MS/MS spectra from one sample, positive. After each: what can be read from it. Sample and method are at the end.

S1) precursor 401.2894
• 239.2373:137 [C16H31O+]
• 127.0389:873 [C6H7O3+]
• 123.1168:146 [C9H15+]
• 109.1013:231 [C8H13+]
• 109.0286:493 [C6H5O2+]
• 99.0444:999 [C5H7O2+]
• 97.1015:163 [C7H13+]
• 97.0287:811 [C5H5O2+]
• 95.0859:637 [C7H11+]
• 85.1016:420 [C6H13+]
• 85.0289:112 [C4H5O2+]
• 83.0860:289 [C6H11+]
• 81.0704:367 [C6H9+]
• 81.0339:284 [C5H5O+]
• 73.0289:112 [C3H5O2+]
• 71.0861:584 [C5H11+]
• 71.0498:124 [C4H7O+]
• 69.0706:156 [C5H9+]
• 69.0341:245 [C4H5O+]
• 67.0548:161 [C5H7+]
• 57.0706:649 [C4H9+]
• 55.0186:133 [C3H3O+]
Annotation: Composition C22H41O6+; not identified further. Observed at 32.4 min.

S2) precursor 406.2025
• 406.2025:50 [C26H24N5+ precursor]
• 313.1441:80
• 213.1214:137
• 212.1179:999 [C13H14N3+]
• 195.0916:86 [C13H11N2+]
• 133.0859:77
• 119.0605:50 [C7H7N2+]
• 94.0656:55 [C6H8N+]
• 89.0601:141
Annotation: Composition C26H24N5+; not identified further. Observed at 32.4 min.

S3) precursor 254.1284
• 254.1271:96 [C15H16N3O+ precursor]
• 213.1212:186
• 212.1180:999 [C13H14N3+ (loss of C2H2O)]
• 198.1207:113
• 197.1170:893
• 195.0914:516 [C13H11N2+ (loss of C2H5NO)]
• 179.1063:141 [C9H13N3O+•]
• 162.0659:93 [C8H8N3O+ (loss of C7H8)]
• 157.0648:80 [C11H9O+ (loss of C4H7N3)]
• 141.0545:515
• 136.0761:139 [C8H10NO+]
• 119.0605:348 [C7H7N2+]
• 118.0652:420 [C8H8N+]
• 109.1013:75
• 98.9845:698
• 97.1014:78
• 95.0857:99 [C7H11+]
• 94.0656:220 [C6H8N+]
• 83.0859:102 [C6H11+]
• 81.0702:99 [C6H9+]
• 69.0703:93 [C5H9+]
• 57.0706:398 [C4H9+]
Annotation: Likely formula C15H15N3O ([M+H]+, ion C15H16N3O+). Observed at 32.4 min.
Structure candidates for C15H15N3O [M+H]+, most likely first: N-(N,N'-diphenylcarbamimidoyl)acetamide, CC(=O)NC(=Nc1ccccc1)Nc1ccccc1 (0.12); CC(=O)N(C(N)=Nc1ccccc1)c1ccccc1 (in silico) (0.04); not listed (0.84)

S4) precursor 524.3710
• 185.0767:52
• 184.0732:999 [C5H15NO4P+]
• 124.9999:33
• 105.1105:40
• 104.1073:738 [C5H14NO+]
• 86.0969:122 [C5H12N+]
• 60.0814:39
Annotation: LPC 18:0, C26H54NO7P, [M+H]+; lysophosphatidylcholine by its class-specific fragments. Branching and the place of the chain on the backbone are not determined. Observed at 32.4 min.

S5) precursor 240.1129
• 240.1129:522 [C14H14N3O+ precursor]
• 223.0863:311 [C14H11N2O+ (loss of NH3)]
• 212.1177:99 [C13H14N3+ (loss of CO)]
• 210.9213:159
• 200.2370:343
• 200.2009:225
• 196.0952:168
• 195.0915:999 [C13H11N2+ (loss of CH3NO)]
• 192.9110:248
• 176.9588:151
• 175.9617:94
• 174.9002:160
• 147.0552:163 [C8H7N2O+ (loss of C6H7N)]
• 137.0706:148 [C7H9N2O+]
• 122.0601:440 [C7H8NO+]
• 119.0605:906 [C7H7N2+]
• 104.0498:142 [C7H6N+]
• 95.0857:135
• 94.0655:784 [C6H8N+]
• 89.0601:492
• 71.0862:113
• 57.0706:211 [C4H9+]
Annotation: Likely formula C14H13N3O ([M+H]+, ion C14H14N3O+). Observed at 32.5 min.

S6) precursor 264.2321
• 264.2335:51 [C17H30NO+ precursor]
• 245.2254:33
• 220.1776:191
• 219.1740:999 [C15H23O+ (loss of C2H7N)]
• 195.0917:51
• 178.9981:57
• 160.9867:268
• 146.0711:64
• 142.9763:183
• 123.1164:31
• 121.1011:35
• 119.9605:78
• 119.0605:65
• 109.1013:57 [C8H13+]
• 101.9501:230
• 97.1012:33
• 95.0860:91 [C7H11+]
• 83.0862:47 [C6H11+]
• 81.0704:92 [C6H9+]
• 69.0704:33
• 67.0549:68 [C5H7+]
• 57.0706:50 [C4H9+]
Annotation: Composition C17H30NO+; not identified further. Likely class: Benzene and substituted derivatives. Observed at 32.5 min.

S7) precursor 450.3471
• 450.3439:82 [C29H44N3O+ precursor]
• 357.2895:44 [C23H37N2O+ (loss of C6H7N)]
• 283.0855:44
• 256.2628:56
• 242.0806:34
• 219.1738:40 [C15H23O+]
• 213.1210:128
• 212.1179:999 [C13H14N3+]
• 195.0915:219 [C13H11N2+]
• 133.0859:102
• 119.0606:107 [C7H7N2+]
• 95.0857:48 [C7H11+]
• 94.0654:44 [C6H8N+]
• 89.0601:181
• 85.1015:34
• 81.0703:41 [C6H9+]
• 71.0860:42 [C5H11+]
• 57.0707:55 [C4H9+]
Annotation: Likely formula C29H43N3O ([M+H]+, ion C29H44N3O+). Observed at 32.5 min.
Structure candidates for C29H43N3O [M+H]+, most likely first: CCCCCCCCCCCCCCCC(=O)NC(=Nc1ccccc1)Nc1ccccc1 (in silico) (0.22); not listed (0.78)

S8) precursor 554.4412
• 366.3356:39
• 341.3240:259
• 340.3205:999 [C21H42NO2+]
• 284.2660:59
• 283.2626:325 [C18H35O2+]
• 133.0859:78
• 124.1201:42
• 123.1169:357 [C9H15+]
• 115.0391:63 [C5H7O3+]
• 102.0917:190 [C5H12NO+]
• 89.0601:128
• 84.0813:34
• 81.0703:104 [C6H9+]
• 62.0608:41 [C2H8NO+]
Annotation: Composition C32H60NO6+; not identified further. Observed at 32.6 min.

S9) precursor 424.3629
• 239.1485:184 [C10H23O6+]
• 195.1227:43 [C8H19O5+]
• 177.1119:73
• 151.0961:51 [C6H15O4+]
• 134.0892:36
• 133.0859:634
• 95.0860:37
• 90.0635:36
• 89.0601:999
• 57.0706:36
Annotation: [M+NH4]+ of C22H46O6: Laureth-5, CCCCCCCCCCCCOCCOCCOCCOCCOCCO, or an isomer much like it. Observed at 32.6 min.
Structure candidates for C22H46O6 [M+NH4]+, most likely first: Laureth-5, CCCCCCCCCCCCOCCOCCOCCOCCOCCO (0.39); not listed (0.61)

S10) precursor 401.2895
• 239.2364:90 [C16H31O+]
• 127.0389:841 [C6H7O3+]
• 123.1168:160 [C9H15+]
• 109.1013:326 [C8H13+]
• 109.0286:440 [C6H5O2+]
• 99.0444:999 [C5H7O2+]
• 97.1015:121 [C7H13+]
• 97.0287:789 [C5H5O2+]
• 95.0858:549 [C7H11+]
• 85.1016:413 [C6H13+]
• 85.0286:83 [C4H5O2+]
• 83.0860:310 [C6H11+]
• 81.0704:342 [C6H9+]
• 81.0340:280 [C5H5O+]
• 73.0288:85 [C3H5O2+]
• 71.0861:603 [C5H11+]
• 71.0496:98 [C4H7O+]
• 69.0705:160 [C5H9+]
• 69.0341:261 [C4H5O+]
• 67.0549:145 [C5H7+]
• 57.0706:707 [C4H9+]
• 55.0185:162 [C3H3O+]
Annotation: Composition C22H41O6+; not identified further. Observed at 32.6 min.

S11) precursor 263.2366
• 263.2362:68 [C18H31O+ precursor]
• 220.1775:89
• 219.1740:999 [C15H23O+ (loss of C3H8)]
• 161.1319:44 [C12H17+]
• 146.0708:50
• 135.1168:33
• 123.1171:51 [C9H15+]
• 121.1012:59 [C9H13+]
• 109.1013:98 [C8H13+]
• 107.0855:31
• 95.0858:141 [C7H11+]
• 93.0703:55 [C7H9+]
• 83.0859:37
• 81.0704:170 [C6H9+]
• 79.0545:36
• 69.0704:42 [C5H9+]
• 67.0548:95 [C5H7+]
• 57.0705:46 [C4H9+]
Annotation: Composition C18H31O+; not identified further. Observed at 32.7 min.

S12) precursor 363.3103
• 359.1892:35
• 212.1181:35
• 195.1225:157 [C8H19O5+]
• 151.0961:78 [C6H15O4+]
• 133.0858:347
• 121.1012:31
• 109.1011:42 [C8H13+]
• 107.0704:81 [C4H11O3+]
• 102.0914:35
• 95.0858:50 [C7H11+]
• 90.0632:45
• 89.0601:999
• 84.9600:87
• 81.0704:36
• 71.0862:41 [C5H11+]
• 69.0705:44 [C5H9+]
• 67.0548:36
• 57.0704:89 [C4H9+]
Annotation: Likely formula C20H42O5 ([M+H]+, ion C20H43O5+). Likely class: Organooxygen compounds. Observed at 32.7 min.
Structure candidates for C20H42O5 [M+H]+, most likely first: 3,6,9,12-Tetraoxatetracosan-1-ol, CCCCCCCCCCCCOCCOCCOCCOCCO (0.30); 2-[2-[2-(2-dodecan-2-yloxyethoxy)ethoxy]ethoxy]ethanol, CCCCCCCCCCC(C)OCCOCCOCCOCCO (0.08); not listed (0.62)

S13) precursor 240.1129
• 240.1129:581 [C14H14N3O+ precursor]
• 223.0862:316 [C14H11N2O+ (loss of NH3)]
• 200.2367:383
• 200.2007:237
• 196.0953:165
• 195.0915:999 [C13H11N2+ (loss of CH3NO)]
• 192.9107:201
• 176.9590:160
• 174.9003:121
• 158.9483:100
• 149.0119:160
• 147.0549:225 [C8H7N2O+ (loss of C6H7N)]
• 137.0708:163 [C7H9N2O+]
• 131.0014:135
• 122.0601:403 [C7H8NO+]
• 119.0604:945 [C7H7N2+]
• 104.0496:125 [C7H6N+]
• 95.0858:143
• 94.0655:846 [C6H8N+]
• 89.0601:275
• 81.0704:124 [C6H9+]
• 57.0706:123 [C4H9+]
Annotation: Likely formula C14H13N3O ([M+H]+, ion C14H14N3O+). Observed at 32.7 min.

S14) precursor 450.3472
• 450.3469:84 [C29H44N3O+ precursor]
• 357.2883:37
• 283.0854:64
• 256.2635:54 [C16H34NO+]
• 219.1742:34
• 213.1211:132
• 212.1178:999 [C13H14N3+]
• 196.0945:31
• 195.0914:168 [C13H11N2+]
• 133.0854:31
• 119.0605:90 [C7H7N2+]
• 95.0858:46 [C7H11+]
• 94.0651:47 [C6H8N+]
• 89.0601:91
• 71.0861:50 [C5H11+]
• 57.0707:44 [C4H9+]
Annotation: Likely formula C29H43N3O ([M+H]+, ion C29H44N3O+). Observed at 32.7 min.
Structure candidates for C29H43N3O [M+H]+, most likely first: CCCCCCCCCCCCCCCC(=O)NC(=Nc1ccccc1)Nc1ccccc1 (in silico) (0.22); not listed (0.78)

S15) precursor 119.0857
• 119.0851:478 [C9H11+ precursor]
• 117.1024:40
• 117.0701:68
• 105.0449:81
• 100.1124:109
• 95.0495:215
• 93.0702:35
• 92.0580:71
• 92.0497:54
• 91.0546:999 [C7H7+ (loss of C2H4)]
• 88.0218:53
• 79.0547:41 [C6H7+ (loss of C3H4)]
• 79.0217:104
• 76.9335:91
• 76.0397:45
• 76.0221:89
• 74.0969:63
• 72.0813:87
• 72.0449:331
• 59.0736:148
• 58.0658:143
• 53.0393:322 [C4H5+ (loss of C5H6)]
Annotation: Composition C9H11+; not identified further. Possibly formed in the source. Observed at 32.7 min.

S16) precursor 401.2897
• 239.2362:100 [C16H31O+]
• 127.0389:999 [C6H7O3+]
• 123.1167:140 [C9H15+]
• 109.1012:300 [C8H13+]
• 109.0286:563 [C6H5O2+]
• 99.0443:989 [C5H7O2+]
• 97.1014:134 [C7H13+]
• 97.0287:668 [C5H5O2+]
• 95.0858:521 [C7H11+]
• 85.1016:381 [C6H13+]
• 85.0287:106 [C4H5O2+]
• 83.0860:292 [C6H11+]
• 81.0704:450 [C6H9+]
• 81.0339:273 [C5H5O+]
• 73.0287:120 [C3H5O2+]
• 71.0861:536 [C5H11+]
• 71.0496:175 [C4H7O+]
• 69.0703:172 [C5H9+]
• 69.0341:226 [C4H5O+]
• 67.0549:160 [C5H7+]
• 57.0706:668 [C4H9+]
• 55.0185:125 [C3H3O+]
Annotation: Composition C22H41O6+; not identified further. Observed at 32.8 min.

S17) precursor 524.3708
• 185.0766:55
• 184.0730:999 [C5H15NO4P+]
• 124.9997:34
• 105.1105:46
• 104.1072:787 [C5H14NO+]
• 86.0968:124 [C5H12N+]
• 60.0814:39
Annotation: Lipid: LPC 18:0 (C26H54NO7P, [M+H]+). Branching and the place of the chain on the backbone are not determined. Observed at 32.8 min.

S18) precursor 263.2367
• 263.2365:90 [C18H31O+ precursor]
• 245.2260:56 [C18H29+ (loss of H2O)]
• 220.1776:54
• 219.1740:999 [C15H23O+ (loss of C3H8)]
• 161.1329:50 [C12H17+]
• 147.1164:37
• 146.0713:49
• 137.1321:32
• 135.1166:38
• 133.1013:51 [C10H13+]
• 123.1168:80 [C9H15+]
• 121.1011:57 [C9H13+]
• 109.1013:125 [C8H13+]
• 107.0857:49 [C8H11+]
• 95.0858:211 [C7H11+]
• 93.0701:54 [C7H9+]
• 83.0861:57 [C6H11+]
• 81.0703:209 [C6H9+]
• 71.0860:34
• 69.0704:51 [C5H9+]
• 67.0548:138 [C5H7+]
• 57.0705:58 [C4H9+]
Annotation: Composition C18H31O+; not identified further. Observed at 32.8 min.

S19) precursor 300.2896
• 300.2885:127 [C18H38NO2+ precursor]
• 298.3464:65
• 283.2640:59 [C18H35O2+ (loss of NH3)]
• 282.2788:83 [C18H36NO+ (loss of H2O)]
• 273.0381:75
• 245.0442:71
• 235.8945:156
• 234.8994:52
• 123.1169:56 [C9H15+]
• 109.1012:61 [C8H13+]
• 99.0808:116 [C6H11O+]
• 95.0856:119 [C7H11+]
• 89.0600:55
• 88.0218:74
• 85.1017:99 [C6H13+]
• 83.0859:63 [C6H11+]
• 81.0704:93 [C6H9+]
• 71.0861:133 [C5H11+]
• 69.0704:68 [C5H9+]
• 67.0547:68 [C5H7+]
• 62.0607:999 [C2H8NO+]
• 57.0706:177 [C4H9+]
Annotation: [M+H]+ of NAE 16:0, C18H37NO2 (rule-based lipid annotation). Observed at 32.8 min.

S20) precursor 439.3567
• 340.3195:186
• 337.2043:637
• 320.1975:150
• 319.1939:698
• 215.1790:135 [C16H23+]
• 213.1631:161 [C16H21+]
• 149.1324:149 [C11H17+]
• 138.1358:117
• 137.1324:999 [C10H17+]
• 133.0860:293
• 123.1169:432 [C9H15+]
• 121.1013:149 [C9H13+]
• 109.1013:534 [C8H13+]
• 107.0856:168 [C8H11+]
• 97.1013:126 [C7H13+]
• 95.0858:899 [C7H11+]
• 89.0601:496
• 83.0859:148 [C6H11+]
• 81.0703:647 [C6H9+]
• 71.0859:131 [C5H11+]
• 69.0705:219 [C5H9+]
• 57.0705:179 [C4H9+]
Annotation: Composition C30H47O2+; not identified further. Possibly formed in the source. Observed at 32.9 min.

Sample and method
Organism: Nelumbo nucifera
Acquired on: Q Exactive
Study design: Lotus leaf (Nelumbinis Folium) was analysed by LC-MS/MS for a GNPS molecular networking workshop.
Sample: material: leaf; method: Q Exactive
Dataset: Workshop molecular network
Keywords: Lotus leaf (Nelumbinis Folium), GNPS
